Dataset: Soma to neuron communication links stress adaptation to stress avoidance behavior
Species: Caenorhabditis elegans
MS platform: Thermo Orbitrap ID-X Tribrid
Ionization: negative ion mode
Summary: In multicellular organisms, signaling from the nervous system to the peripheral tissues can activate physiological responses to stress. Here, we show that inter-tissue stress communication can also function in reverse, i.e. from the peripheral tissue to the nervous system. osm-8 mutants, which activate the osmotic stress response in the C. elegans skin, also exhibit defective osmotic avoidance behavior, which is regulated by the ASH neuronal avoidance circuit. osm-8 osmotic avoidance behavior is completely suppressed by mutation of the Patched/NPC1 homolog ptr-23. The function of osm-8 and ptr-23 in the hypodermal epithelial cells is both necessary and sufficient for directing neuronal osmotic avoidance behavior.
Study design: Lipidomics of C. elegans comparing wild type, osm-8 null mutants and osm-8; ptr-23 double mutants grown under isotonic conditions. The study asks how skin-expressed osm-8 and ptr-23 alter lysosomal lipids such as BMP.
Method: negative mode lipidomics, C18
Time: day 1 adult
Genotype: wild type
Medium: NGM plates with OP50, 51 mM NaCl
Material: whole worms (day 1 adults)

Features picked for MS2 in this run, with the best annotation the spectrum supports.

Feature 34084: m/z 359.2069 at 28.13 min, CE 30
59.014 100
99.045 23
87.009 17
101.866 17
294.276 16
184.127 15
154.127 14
Peaks explained: 99.045 C5H7O2-, 59.014 C2H3O2-. The ion is C18H31O7-.

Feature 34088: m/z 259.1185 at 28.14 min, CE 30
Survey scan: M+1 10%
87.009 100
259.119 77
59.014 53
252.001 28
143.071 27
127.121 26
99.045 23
Main product ions: 143.071 C7H11O3-, 99.045 C5H7O2-, 87.009 C3H3O3-, 59.014 C2H3O2-. The ion is C12H19O6-.

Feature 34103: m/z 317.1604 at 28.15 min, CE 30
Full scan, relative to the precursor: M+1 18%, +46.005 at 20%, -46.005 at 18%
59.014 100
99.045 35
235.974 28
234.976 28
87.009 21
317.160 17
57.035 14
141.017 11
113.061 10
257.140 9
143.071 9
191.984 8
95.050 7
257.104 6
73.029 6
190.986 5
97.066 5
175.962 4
Tentative composition C15H25O7-.

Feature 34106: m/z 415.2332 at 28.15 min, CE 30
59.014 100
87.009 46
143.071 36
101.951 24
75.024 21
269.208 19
Peaks explained: 143.071 C7H11O3-, 87.009 C3H3O3-, 59.014 C2H3O2-. The ion is C21H35O8-.

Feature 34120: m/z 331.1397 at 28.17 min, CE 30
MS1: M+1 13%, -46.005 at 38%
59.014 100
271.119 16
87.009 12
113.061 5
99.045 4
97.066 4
The ion is C15H23O8-.

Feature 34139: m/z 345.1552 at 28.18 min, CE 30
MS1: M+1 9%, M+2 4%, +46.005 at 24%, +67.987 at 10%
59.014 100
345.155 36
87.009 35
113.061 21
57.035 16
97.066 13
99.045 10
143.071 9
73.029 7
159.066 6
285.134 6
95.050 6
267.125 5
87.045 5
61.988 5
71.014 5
The ion is C16H25O8-.

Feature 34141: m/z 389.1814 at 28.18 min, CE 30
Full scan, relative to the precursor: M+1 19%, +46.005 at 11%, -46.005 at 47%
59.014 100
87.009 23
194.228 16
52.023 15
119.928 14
The ion is C18H29O9-.

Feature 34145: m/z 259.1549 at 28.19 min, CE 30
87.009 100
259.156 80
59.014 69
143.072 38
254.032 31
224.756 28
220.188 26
Peaks explained: 87.009 C3H3O3-, 59.014 C2H3O2-. The ion is C13H23O5-.

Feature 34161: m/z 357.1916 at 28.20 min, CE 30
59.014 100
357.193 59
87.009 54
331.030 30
Assigned ions: 87.009 C3H3O3-, 59.014 C2H3O2-. The ion is C18H29O7-.

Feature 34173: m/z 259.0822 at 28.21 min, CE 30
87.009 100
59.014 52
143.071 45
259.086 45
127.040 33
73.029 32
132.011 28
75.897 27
The ion is C11H15O7-.

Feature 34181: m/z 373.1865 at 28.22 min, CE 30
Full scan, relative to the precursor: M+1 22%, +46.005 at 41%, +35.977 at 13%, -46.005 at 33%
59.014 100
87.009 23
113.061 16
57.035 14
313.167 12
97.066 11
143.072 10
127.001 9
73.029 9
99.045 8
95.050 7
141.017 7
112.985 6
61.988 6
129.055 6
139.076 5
The ion is C18H29O8-.

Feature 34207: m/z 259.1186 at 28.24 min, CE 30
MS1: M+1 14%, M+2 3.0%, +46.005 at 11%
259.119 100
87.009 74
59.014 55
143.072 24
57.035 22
The ion is C12H19O6-.

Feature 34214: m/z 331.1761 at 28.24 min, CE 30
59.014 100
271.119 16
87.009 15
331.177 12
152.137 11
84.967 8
The ion is C16H27O7-.

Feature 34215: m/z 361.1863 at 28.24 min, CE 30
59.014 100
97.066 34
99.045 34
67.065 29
Fragment formulas: 99.045 C5H7O2-, 97.066 C6H9O-, 59.014 C2H3O2-. The ion is C17H29O8-.

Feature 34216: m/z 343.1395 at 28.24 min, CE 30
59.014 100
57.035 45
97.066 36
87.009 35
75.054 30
Fragments: 97.066 C6H9O-, 87.009 C3H3O3-, 59.014 C2H3O2-, 57.035 C3H5O-. The ion is C16H23O8-.

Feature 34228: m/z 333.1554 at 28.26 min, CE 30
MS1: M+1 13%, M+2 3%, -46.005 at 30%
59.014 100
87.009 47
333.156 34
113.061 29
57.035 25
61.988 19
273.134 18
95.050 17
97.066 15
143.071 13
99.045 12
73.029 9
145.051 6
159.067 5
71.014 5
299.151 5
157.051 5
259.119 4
The ion is C15H25O8-.

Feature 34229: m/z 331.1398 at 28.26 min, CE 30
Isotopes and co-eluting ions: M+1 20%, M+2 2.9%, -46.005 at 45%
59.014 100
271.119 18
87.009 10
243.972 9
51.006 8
Fragments: 271.119 C13H19O6-, 87.009 C3H3O3-, 59.014 C2H3O2-. The ion is C15H23O8-.

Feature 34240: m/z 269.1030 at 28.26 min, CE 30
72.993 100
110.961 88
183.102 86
Fragment formulas: 183.102 C10H15O3-, 72.993 C2HO3-. The ion is C13H17O6-.

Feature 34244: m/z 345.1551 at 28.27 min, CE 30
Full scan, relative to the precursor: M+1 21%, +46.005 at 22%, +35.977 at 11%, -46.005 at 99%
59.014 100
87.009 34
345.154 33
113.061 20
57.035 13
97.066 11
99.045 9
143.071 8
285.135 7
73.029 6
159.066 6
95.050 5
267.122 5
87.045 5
The ion is C16H25O8-.

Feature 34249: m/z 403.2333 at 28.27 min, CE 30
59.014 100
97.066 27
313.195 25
Assigned ions: 97.066 C6H9O-, 59.014 C2H3O2-. The ion is C20H35O8-.
